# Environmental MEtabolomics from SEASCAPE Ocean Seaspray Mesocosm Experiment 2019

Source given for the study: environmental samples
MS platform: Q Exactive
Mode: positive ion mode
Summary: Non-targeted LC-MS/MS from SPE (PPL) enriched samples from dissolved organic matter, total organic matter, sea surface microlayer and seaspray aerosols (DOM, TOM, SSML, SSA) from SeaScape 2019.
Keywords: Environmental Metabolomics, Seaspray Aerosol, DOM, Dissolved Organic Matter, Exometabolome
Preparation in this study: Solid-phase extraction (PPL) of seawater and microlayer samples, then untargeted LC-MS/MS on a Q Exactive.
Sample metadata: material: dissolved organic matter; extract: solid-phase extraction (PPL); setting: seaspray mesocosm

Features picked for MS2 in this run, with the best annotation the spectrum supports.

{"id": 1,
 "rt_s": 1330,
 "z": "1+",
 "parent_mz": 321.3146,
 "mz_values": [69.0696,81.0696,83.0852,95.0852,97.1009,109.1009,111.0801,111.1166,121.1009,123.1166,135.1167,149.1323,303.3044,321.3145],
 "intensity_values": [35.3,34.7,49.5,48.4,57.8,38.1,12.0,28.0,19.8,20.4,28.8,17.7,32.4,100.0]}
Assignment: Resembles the [M+H-H2O]+ spectrum of FA 18:1 (m/z 265.2526); the precursor differs by +C4H8. 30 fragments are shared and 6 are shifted. That gives C22H41O+. Most simply C4H8 more (longer chain), position undetermined.
Peaks:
- m/z 69.0696 C5H9+
- m/z 81.0696 C6H9+
- m/z 83.0852 C6H11+
- m/z 95.0852 C7H11+
- m/z 97.1009 C7H13+
- m/z 109.1009 C8H13+
- m/z 111.0801 C7H11O+
- m/z 111.1166 C8H15+
- m/z 121.1009 C9H13+
- m/z 123.1166 C9H15+ loss of C13H26O
- m/z 135.1167 C10H15+ loss of C12H26O
- m/z 149.1323 C11H17+ loss of C11H24O
- m/z 303.3044 C22H39+ loss of H2O
- m/z 321.3145 precursor

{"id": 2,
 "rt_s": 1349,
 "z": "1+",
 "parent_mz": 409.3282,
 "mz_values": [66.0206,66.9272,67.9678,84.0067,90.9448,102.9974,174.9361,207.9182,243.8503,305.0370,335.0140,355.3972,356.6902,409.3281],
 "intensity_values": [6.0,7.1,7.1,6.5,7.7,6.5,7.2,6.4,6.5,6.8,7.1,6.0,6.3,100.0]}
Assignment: Not annotated.

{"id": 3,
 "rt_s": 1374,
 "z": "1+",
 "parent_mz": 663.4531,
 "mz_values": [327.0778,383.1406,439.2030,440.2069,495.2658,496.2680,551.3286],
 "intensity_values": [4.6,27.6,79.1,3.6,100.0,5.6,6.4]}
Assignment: No confident match or formula.

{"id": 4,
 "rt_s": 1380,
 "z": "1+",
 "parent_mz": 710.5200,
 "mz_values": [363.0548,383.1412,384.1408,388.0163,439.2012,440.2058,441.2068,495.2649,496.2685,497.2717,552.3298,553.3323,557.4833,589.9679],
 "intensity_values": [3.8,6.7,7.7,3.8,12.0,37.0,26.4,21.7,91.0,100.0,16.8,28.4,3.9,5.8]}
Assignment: Unknown.

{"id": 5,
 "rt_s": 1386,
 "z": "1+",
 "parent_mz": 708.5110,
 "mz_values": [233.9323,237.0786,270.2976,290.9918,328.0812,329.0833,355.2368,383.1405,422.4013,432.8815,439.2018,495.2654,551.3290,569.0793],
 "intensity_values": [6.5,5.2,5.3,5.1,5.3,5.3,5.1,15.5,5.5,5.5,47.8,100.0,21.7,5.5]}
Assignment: Unassigned.

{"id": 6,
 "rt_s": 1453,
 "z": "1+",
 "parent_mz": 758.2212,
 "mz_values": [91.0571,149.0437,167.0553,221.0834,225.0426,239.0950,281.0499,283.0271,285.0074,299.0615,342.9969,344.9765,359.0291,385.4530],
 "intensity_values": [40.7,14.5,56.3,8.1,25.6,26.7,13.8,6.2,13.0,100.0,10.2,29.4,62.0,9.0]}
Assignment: Unknown.

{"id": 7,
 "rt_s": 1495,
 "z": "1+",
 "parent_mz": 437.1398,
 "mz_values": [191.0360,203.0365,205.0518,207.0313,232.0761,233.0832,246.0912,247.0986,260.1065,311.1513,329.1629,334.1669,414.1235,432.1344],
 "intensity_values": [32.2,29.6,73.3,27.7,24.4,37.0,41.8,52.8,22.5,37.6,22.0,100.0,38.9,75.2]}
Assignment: Not annotated.

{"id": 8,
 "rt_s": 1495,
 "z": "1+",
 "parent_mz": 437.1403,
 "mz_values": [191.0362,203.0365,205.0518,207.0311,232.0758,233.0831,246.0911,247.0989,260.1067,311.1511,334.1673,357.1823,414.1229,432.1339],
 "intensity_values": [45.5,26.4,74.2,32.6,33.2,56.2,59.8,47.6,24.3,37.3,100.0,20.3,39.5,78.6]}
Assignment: Unassigned.

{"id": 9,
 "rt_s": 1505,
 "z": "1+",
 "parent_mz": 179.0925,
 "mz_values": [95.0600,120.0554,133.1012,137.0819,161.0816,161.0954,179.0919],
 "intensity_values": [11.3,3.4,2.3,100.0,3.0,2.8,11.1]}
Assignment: Ion formula C8H11N4O+; adduct and structure open.
Peaks:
- m/z 95.0600 C5H7N2+ loss of C3H4N2O
- m/z 137.0819 C6H9N4+ loss of C2H2O
- m/z 179.0919 precursor

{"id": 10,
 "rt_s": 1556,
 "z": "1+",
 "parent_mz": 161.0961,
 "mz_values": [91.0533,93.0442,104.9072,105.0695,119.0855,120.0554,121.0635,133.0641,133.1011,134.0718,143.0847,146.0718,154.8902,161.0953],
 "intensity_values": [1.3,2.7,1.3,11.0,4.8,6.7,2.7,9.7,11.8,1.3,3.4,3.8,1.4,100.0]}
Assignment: Ion formula C11H13O+; adduct and structure open.
Peaks:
- m/z 91.0533 C7H7+ loss of C4H6O
- m/z 105.0695 C8H9+ loss of C3H4O
- m/z 119.0855 C9H11+ loss of C2H2O
- m/z 133.0641 C9H9O+ loss of C2H4
- m/z 133.1011 C10H13+ loss of CO
- m/z 134.0718 C9H10O+•
- m/z 143.0847 C11H11+ loss of H2O
- m/z 146.0718 C10H10O+•
- m/z 161.0953 precursor
